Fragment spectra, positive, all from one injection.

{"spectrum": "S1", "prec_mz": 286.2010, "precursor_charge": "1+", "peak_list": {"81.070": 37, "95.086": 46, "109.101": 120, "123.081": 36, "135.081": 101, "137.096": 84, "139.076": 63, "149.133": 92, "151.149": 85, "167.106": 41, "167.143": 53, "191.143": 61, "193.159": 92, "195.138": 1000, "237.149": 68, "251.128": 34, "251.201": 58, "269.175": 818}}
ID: The ion is C15H28NO4+. Estimated probability 1.00. It comes off at 9.8 min.
Assigned peaks: 269.175: C15H25O4+ (NH3 lost) | 237.149: C14H21O3+ (CH7NO lost) | 195.138: C12H19O2+ (C3H9NO2 lost) | 193.159: C13H21O+ (C2H7NO3 lost) | 191.143: C13H19O+ (C2H9NO3 lost) | 167.143: C11H19O+ | 151.149: C11H19+ | 149.133: C11H17+ | 139.076: C8H11O2+ | 137.096: C9H13O+ | 135.081: C9H11O+ | 109.101: C8H13+ | 95.086: C7H11+

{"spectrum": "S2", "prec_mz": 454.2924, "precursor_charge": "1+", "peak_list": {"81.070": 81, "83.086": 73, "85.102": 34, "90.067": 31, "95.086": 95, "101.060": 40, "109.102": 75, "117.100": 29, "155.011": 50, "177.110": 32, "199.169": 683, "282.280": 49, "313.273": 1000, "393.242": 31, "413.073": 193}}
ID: [M+H]+ of LPE 16:0, C21H44NO7P (rule-based lipid annotation). It comes off at 10.1 min.
Assigned peaks: 282.280: C18H36NO+ | 199.169: C12H23O2+ | 155.011: C3H8O5P+ | 109.102: C8H13+ | 95.086: C7H11+ | 83.086: C6H11+ | 81.070: C6H9+

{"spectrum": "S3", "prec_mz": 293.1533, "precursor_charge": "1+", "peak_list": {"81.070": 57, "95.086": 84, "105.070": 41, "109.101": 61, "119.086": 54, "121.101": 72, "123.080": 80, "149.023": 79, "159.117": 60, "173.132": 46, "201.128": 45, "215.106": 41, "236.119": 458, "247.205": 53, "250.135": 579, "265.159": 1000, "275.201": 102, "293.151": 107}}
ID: The ion is C20H21O2+. Estimated probability 0.99. It comes off at 10.2 min.
Assigned peaks: 293.151: precursor | 265.159: C19H21O+ (CO lost) | 250.135: C18H18O+• | 236.119: C17H16O+• | 215.106: C14H15O2+ (C6H6 lost) | 201.128: C14H17O+ (C6H4O lost) | 173.132: C13H17+ | 159.117: C12H15+ | 123.080: C8H11O+ | 121.101: C9H13+ | 119.086: C9H11+ | 109.101: C8H13+ | 105.070: C8H9+ | 95.086: C7H11+ | 81.070: C6H9+

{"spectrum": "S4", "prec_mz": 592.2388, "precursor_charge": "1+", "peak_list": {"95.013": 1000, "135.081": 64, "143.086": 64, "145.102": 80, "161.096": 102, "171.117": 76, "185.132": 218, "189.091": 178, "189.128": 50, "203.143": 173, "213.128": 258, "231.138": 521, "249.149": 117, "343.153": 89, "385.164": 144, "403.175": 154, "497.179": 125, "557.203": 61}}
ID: C29H38NO12+; most likely C29H34O12 as [M+NH4]+. No structure assigned. Class: Prenol lipids. Estimated probability 0.96. It comes off at 9.9 min.
Assigned peaks: 557.203: C29H33O11+ (H2O + NH3 lost) | 403.175: C22H27O7+ | 385.164: C22H25O6+ | 249.149: C15H21O3+ | 231.138: C15H19O2+ | 213.128: C15H17O+ | 203.143: C14H19O+ | 189.128: C13H17O+ | 189.091: C12H13O2+ | 185.132: C14H17+ | 171.117: C13H15+ | 161.096: C11H13O+ | 145.102: C11H13+ | 143.086: C11H11+ | 135.081: C9H11O+ | 95.013: C5H3O2+

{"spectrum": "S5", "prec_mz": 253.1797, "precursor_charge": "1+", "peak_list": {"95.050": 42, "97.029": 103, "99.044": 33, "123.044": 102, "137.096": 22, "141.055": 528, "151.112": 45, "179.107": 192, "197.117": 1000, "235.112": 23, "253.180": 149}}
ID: C15H25O3+; most likely C15H24O3 as [M+H]+. No structure assigned. Estimated probability 0.94. It comes off at 9.9 min.
Possible structures for C15H24O3 [M+H]+ (probability): 5,7-ditert-butyl-8-oxabicyclo[3.2.1]octane-3,6-dione, CC(C)(C)C1C(=O)C2(C(C)(C)C)CC(=O)CC1O2 0.09 | CC(C)(C)CC(=O)C=CC=CC(=O)OC(C)(C)C (in silico) 0.04 | none of these 0.87
Assigned peaks: 253.180: precursor | 197.117: C11H17O3+ (C4H8 lost) | 179.107: C11H15O2+ (C4H10O lost) | 151.112: C10H15O+ | 141.055: C7H9O3+ | 123.044: C7H7O2+ | 97.029: C5H5O2+ | 95.050: C6H7O+

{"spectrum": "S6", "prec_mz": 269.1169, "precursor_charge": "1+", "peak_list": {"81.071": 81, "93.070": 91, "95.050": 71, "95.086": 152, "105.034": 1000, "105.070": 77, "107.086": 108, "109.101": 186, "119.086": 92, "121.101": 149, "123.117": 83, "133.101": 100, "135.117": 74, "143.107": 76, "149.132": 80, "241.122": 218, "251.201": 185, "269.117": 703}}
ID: The ion is C17H17O3+. Estimated probability 0.92. It comes off at 9.9 min.
Assigned peaks: 269.117: precursor | 241.122: C16H17O2+ (CO lost) | 133.101: C10H13+ | 121.101: C9H13+ | 119.086: C9H11+ | 107.086: C8H11+ | 105.070: C8H9+ | 105.034: C7H5O+ | 95.086: C7H11+ | 95.050: C6H7O+ | 93.070: C7H9+ | 81.071: C6H9+

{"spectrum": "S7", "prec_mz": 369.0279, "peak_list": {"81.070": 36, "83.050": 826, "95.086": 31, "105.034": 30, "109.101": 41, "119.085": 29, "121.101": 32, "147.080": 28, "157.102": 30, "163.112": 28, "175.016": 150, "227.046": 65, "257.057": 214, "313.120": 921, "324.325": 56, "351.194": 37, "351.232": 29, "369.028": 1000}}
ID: No confident match or formula. It comes off at 10.1 min.

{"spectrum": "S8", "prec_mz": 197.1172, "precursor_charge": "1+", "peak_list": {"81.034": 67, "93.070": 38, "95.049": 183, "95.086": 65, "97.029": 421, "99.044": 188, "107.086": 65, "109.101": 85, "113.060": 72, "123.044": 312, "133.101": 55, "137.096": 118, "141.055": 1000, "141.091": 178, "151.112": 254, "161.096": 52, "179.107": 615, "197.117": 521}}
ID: The ion is C11H17O3+. Estimated probability 1.00. Possibly an in-source product of S5. It comes off at 9.9 min.
Assigned peaks: 197.117: precursor | 179.107: C11H15O2+ (H2O lost) | 161.096: C11H13O+ (2 H2O lost) | 151.112: C10H15O+ (CH2O2 lost) | 141.091: C8H13O2+ (C3H4O lost) | 141.055: C7H9O3+ (C4H8 lost) | 137.096: C9H13O+ (C2H4O2 lost) | 133.101: C10H13+ (CH2O2 + H2O lost) | 123.044: C7H7O2+ (C4H10O lost) | 113.060: C6H9O2+ (C5H8O lost) | 109.101: C8H13+ (C3H4O3 lost) | 107.086: C8H11+ (C3H6O3 lost) | 99.044: C5H7O2+ (C6H10O lost) | 97.029: C5H5O2+ | 95.086: C7H11+ | 95.049: C6H7O+ | 81.034: C5H5O+

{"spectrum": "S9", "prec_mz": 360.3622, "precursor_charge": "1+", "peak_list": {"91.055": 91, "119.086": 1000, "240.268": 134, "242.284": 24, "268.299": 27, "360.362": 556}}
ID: The ion is C25H46N+. Class: Benzene and substituted derivatives. Estimated probability 1.00. It comes off at 9.8 min.
Assigned peaks: 360.362: precursor | 240.268: C16H34N+ | 119.086: C9H11+ | 91.055: C7H7+

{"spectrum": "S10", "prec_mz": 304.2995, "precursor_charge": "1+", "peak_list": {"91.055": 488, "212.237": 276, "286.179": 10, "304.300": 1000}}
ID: The ion is C21H38N+. Class: Benzene and substituted derivatives. Estimated probability 1.00. It comes off at 10.1 min.
Assigned peaks: 304.300: precursor | 212.237: C14H30N+ (C7H8 lost) | 91.055: C7H7+

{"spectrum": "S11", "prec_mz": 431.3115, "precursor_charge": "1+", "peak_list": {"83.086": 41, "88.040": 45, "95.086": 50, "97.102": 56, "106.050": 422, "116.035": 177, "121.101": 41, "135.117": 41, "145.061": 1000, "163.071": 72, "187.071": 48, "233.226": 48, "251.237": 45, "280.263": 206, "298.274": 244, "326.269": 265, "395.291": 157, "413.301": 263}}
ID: C22H43N2O6+; most likely C22H42N2O6 as [M+H]+. No structure assigned. Class: Carboxylic acids and derivatives. Estimated probability 0.99. It comes off at 10.3 min.
Possible structures for C22H42N2O6 [M+H]+ (probability): N-3-hydroxy-13-methyl-hexadecanoyl glycyl-serine, CC(C)CCCCCCCCCCCC(O)CC(=O)NCC(=O)NC(CO)C(=O)O 0.30 | CCCCCCCCCCCCCCC(O)CC(=O)NCC(=O)NC(CO)C(=O)O (in silico) 0.03 | CCCC(C)CCCCCCCCCC(O)CC(=O)NCC(=O)NC(CO)C(=O)O 0.03 | none of these 0.64
Assigned peaks: 413.301: C22H41N2O5+ (H2O lost) | 395.291: C22H39N2O4+ (2 H2O lost) | 326.269: C19H36NO3+ | 298.274: C18H36NO2+ | 280.263: C18H34NO+ | 251.237: C17H31O+ | 233.226: C17H29+ | 187.071: C7H11N2O4+ | 163.071: C5H11N2O4+ | 145.061: C5H9N2O3+ | 135.117: C10H15+ | 121.101: C9H13+ | 116.035: C4H6NO3+ | 106.050: C3H8NO3+ | 97.102: C7H13+ | 95.086: C7H11+ | 88.040: C3H6NO2+ | 83.086: C6H11+

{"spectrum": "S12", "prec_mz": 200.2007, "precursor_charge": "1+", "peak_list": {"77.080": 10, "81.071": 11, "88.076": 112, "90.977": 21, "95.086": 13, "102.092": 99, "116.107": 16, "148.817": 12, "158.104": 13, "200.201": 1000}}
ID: C12H26NO+; most likely C12H25NO as [M+H]+. No structure assigned. Estimated probability 0.96. It comes off at 10.1 min.
Possible structures for C12H25NO [M+H]+ (probability): Dodecanamide, CCCCCCCCCCCC(N)=O 0.44 | N,N-Dimethyldecanamide, CCCCCCCCCC(=O)N(C)C 0.05 | none of these 0.51
Assigned peaks: 200.201: precursor | 116.107: C6H14NO+ (C6H12 lost) | 102.092: C5H12NO+ (C7H14 lost) | 95.086: C7H11+ | 88.076: C4H10NO+ | 81.071: C6H9+

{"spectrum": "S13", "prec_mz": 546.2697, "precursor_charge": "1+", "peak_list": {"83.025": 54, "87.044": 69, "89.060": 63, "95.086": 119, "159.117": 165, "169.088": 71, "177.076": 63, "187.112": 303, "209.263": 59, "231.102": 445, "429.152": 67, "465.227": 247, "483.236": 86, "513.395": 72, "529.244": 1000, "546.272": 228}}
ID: C29H40NO9+; most likely C29H36O9 as [M+NH4]+. No structure assigned. Estimated probability 0.78. It comes off at 9.9 min.
Assigned peaks: 546.272: precursor | 529.244: C29H37O9+ (NH3 lost) | 465.227: C28H33O6+ (CH7NO3 lost) | 231.102: C14H15O3+ | 187.112: C13H15O+ | 177.076: C7H13O5+ | 159.117: C12H15+ | 95.086: C7H11+ | 89.060: C4H9O2+ | 87.044: C4H7O2+

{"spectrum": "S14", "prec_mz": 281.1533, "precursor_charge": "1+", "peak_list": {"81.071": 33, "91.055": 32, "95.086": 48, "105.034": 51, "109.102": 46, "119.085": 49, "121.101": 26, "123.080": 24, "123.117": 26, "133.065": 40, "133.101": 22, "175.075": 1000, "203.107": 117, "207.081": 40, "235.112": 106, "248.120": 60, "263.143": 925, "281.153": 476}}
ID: C19H21O2+; most likely C19H20O2 as [M+H]+. No structure assigned. Estimated probability 0.81. It comes off at 10.2 min.
Assigned peaks: 281.153: precursor | 263.143: C19H19O+ (H2O lost) | 235.112: C17H15O+ (C2H6O lost) | 207.081: C15H11O+ (C4H10O lost) | 203.107: C13H15O2+ (C6H6 lost) | 175.075: C11H11O2+ | 119.085: C9H11+ | 109.102: C8H13+ | 105.034: C7H5O+ | 95.086: C7H11+

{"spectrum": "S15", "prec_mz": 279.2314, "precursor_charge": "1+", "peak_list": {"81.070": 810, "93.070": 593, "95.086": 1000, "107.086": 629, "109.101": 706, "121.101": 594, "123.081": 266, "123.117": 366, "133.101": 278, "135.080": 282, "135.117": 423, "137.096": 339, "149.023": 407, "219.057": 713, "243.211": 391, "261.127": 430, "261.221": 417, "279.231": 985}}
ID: The ion is C18H31O2+. Estimated probability 1.00. It comes off at 10.2 min.
Assigned peaks: 279.231: precursor | 243.211: C18H27+ (2 H2O lost) | 137.096: C9H13O+ | 135.117: C10H15+ | 135.080: C9H11O+ | 133.101: C10H13+ | 123.117: C9H15+ | 123.081: C8H11O+ | 121.101: C9H13+ | 109.101: C8H13+ | 107.086: C8H11+ | 95.086: C7H11+ | 93.070: C7H9+ | 81.070: C6H9+

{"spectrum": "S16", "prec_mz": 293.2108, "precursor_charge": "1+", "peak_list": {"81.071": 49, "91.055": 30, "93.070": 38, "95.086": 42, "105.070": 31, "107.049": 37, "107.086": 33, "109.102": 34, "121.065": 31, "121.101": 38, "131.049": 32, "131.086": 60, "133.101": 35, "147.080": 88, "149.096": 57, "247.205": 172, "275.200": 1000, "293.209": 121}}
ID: The ion is C18H29O3+. Estimated probability 1.00. It comes off at 9.8 min.
Assigned peaks: 293.209: precursor | 275.200: C18H27O2+ (H2O lost) | 247.205: C17H27O+ (CH2O2 lost) | 149.096: C10H13O+ | 147.080: C10H11O+ | 131.086: C10H11+ | 95.086: C7H11+ | 81.071: C6H9+

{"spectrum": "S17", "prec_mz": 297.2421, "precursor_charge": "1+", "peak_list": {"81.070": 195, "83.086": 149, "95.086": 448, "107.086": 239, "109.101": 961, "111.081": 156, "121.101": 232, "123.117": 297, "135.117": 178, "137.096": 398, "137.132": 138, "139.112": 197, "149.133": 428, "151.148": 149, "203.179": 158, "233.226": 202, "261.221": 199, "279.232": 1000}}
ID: The ion is C18H33O3+. Estimated probability 1.00. It comes off at 10.2 min.
Assigned peaks: 279.232: C18H31O2+ (H2O lost) | 261.221: C18H29O+ (2 H2O lost) | 233.226: C17H29+ (CH2O2 + H2O lost) | 203.179: C15H23+ (C3H10O3 lost) | 151.148: C11H19+ | 149.133: C11H17+ | 139.112: C9H15O+ | 137.132: C10H17+ | 137.096: C9H13O+ | 135.117: C10H15+ | 123.117: C9H15+ | 121.101: C9H13+ | 111.081: C7H11O+ | 109.101: C8H13+ | 107.086: C8H11+ | 95.086: C7H11+ | 83.086: C6H11+ | 81.070: C6H9+

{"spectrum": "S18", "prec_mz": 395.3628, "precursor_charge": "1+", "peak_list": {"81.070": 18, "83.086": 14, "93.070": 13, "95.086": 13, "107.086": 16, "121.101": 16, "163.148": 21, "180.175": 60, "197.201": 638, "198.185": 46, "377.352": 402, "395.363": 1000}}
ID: Tentative composition C24H47N2O2+. Estimated probability 0.78. It comes off at 10.0 min.
Assigned peaks: 395.363: precursor | 377.352: C24H45N2O+ (H2O lost) | 198.185: C12H24NO+ | 197.201: C12H25N2+ | 180.175: C12H22N+

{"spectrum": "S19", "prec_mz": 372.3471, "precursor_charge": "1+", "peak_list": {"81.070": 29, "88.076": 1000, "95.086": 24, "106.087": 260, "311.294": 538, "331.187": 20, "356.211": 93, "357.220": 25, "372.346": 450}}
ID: C22H46NO3+; most likely C22H45NO3 as [M+H]+. No structure assigned. Class: Fatty Acyls. Estimated probability 0.99. It comes off at 9.8 min.
Possible structures for C22H45NO3 [M+H]+ (probability): N,N-bis(2-hydroxyethyl)octadecanamide, CCCCCCCCCCCCCCCCCC(=O)N(CCO)CCO 0.14 | 2-(2-hydroxyethylamino)ethyl octadecanoate, CCCCCCCCCCCCCCCCCC(=O)OCCNCCO 0.14 | none of these 0.72
Assigned peaks: 372.346: precursor | 311.294: C20H39O2+ (C2H7NO lost) | 106.087: C4H12NO2+ | 88.076: C4H10NO+

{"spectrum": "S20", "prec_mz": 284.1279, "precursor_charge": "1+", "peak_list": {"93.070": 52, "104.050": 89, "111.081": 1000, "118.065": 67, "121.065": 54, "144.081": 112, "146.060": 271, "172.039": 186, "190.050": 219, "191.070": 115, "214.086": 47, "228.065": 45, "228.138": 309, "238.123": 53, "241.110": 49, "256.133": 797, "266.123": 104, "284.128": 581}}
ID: The ion is C17H18NO3+. Estimated probability 1.00. It comes off at 9.9 min.
Assigned peaks: 284.128: precursor | 256.133: C16H18NO2+ (CO lost) | 238.123: C16H16NO+ (CH2O2 lost) | 228.138: C15H18NO+ (C2O2 lost) | 214.086: C13H12NO2+ (C4H6O lost) | 191.070: C11H11O3+ (C6H7N lost) | 190.050: C10H8NO3+ (C7H10 lost) | 172.039: C10H6NO2+ | 146.060: C9H8NO+ | 144.081: C10H10N+ | 121.065: C8H9O+ | 118.065: C8H8N+ | 111.081: C7H11O+ | 104.050: C7H6N+ | 93.070: C7H9+

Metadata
Source given for the study: environmental samples
Mass spectrometer: Q Exactive
Preparation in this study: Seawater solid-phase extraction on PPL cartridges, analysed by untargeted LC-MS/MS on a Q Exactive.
Extract: PPL solid-phase extraction
Material: coastal sea water DOM
Data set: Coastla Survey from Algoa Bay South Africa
